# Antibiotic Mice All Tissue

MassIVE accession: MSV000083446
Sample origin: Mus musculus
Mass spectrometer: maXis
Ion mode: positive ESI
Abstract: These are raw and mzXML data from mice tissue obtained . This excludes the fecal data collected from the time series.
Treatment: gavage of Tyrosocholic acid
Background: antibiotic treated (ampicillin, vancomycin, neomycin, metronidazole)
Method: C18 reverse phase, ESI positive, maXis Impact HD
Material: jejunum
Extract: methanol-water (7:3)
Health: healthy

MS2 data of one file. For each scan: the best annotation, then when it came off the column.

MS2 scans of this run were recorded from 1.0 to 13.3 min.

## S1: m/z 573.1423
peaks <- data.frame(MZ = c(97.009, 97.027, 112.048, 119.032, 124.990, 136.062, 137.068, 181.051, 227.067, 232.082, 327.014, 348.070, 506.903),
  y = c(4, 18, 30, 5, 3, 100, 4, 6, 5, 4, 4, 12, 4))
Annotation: [M+H]+ of C19H25N8O11P; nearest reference Nc1ccn(C2OC(CO)C(OP(=O)(O)OCC3OC(n4cnc5c(N)ncnc54)C(O)C3O)C2O)c(=O)n1, or a close isomer. Compound class: Nucleosides, nucleotides, and analogues / Purine nucleotides. Retention 2.0 min.

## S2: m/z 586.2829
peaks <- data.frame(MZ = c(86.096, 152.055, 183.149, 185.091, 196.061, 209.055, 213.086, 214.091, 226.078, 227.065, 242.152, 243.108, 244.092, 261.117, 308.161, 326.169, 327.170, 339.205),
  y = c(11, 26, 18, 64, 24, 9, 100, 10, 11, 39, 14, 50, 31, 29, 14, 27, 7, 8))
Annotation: C24H40N7O10+; most likely C24H39N7O10 as [M+H]+. No structure assigned. Likely class: Polypeptides. Retention 2.3 min.
Annotated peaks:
339.205: C21H27N2O2+
326.169: C15H24N3O5+
213.086: C9H13N2O4+
209.055: C9H9N2O4+
185.091: C8H13N2O3+
183.149: C10H19N2O+
86.096: C5H12N+
Ranked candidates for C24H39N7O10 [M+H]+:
CC(C)CC(NC(=O)C1CCCN1C(=O)C(N)CC(=O)O)C(=O)NC(CCC(N)=O)C(=O)NC(CC(N)=O)C(=O)O (in silico), p=12%
something else, p=88%

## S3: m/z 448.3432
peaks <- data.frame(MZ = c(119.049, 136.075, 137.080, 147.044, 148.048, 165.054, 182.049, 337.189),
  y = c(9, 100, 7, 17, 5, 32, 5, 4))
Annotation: Composition C27H46NO4+; not identified further. Likely class: Carboxylic acids and derivatives. Retention 8.4 min.
Annotated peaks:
165.054: C9H9O3+
147.044: C9H7O2+
136.075: C8H10NO+
119.049: C8H7O+

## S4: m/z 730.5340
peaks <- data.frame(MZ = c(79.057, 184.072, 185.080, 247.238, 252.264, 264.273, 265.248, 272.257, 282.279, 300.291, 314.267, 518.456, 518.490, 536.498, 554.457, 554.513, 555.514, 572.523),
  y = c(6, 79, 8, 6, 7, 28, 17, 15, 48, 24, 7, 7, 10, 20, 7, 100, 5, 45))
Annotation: phosphatidylcholine; PC 32:2; C40H76NO8P; [M+H]+. Sum composition; the individual chains are not resolved. Retention 9.9 min.
Annotated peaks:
572.523: C34H70NO5+
554.513: C34H68NO4+
554.457: C29H65NO6P+
518.490: C34H64NO2+
518.456: C33H60NO3+
314.267: C18H36NO3+
300.291: C18H38NO2+
282.279: C18H36NO+
272.257: C16H34NO2+
185.080: C9H13O4+

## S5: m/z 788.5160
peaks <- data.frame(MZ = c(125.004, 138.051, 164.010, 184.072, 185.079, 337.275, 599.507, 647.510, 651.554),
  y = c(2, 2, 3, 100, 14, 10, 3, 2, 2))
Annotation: Precursor ion composition C45H75NO8P+; no structure assigned. Retention 9.9 min.
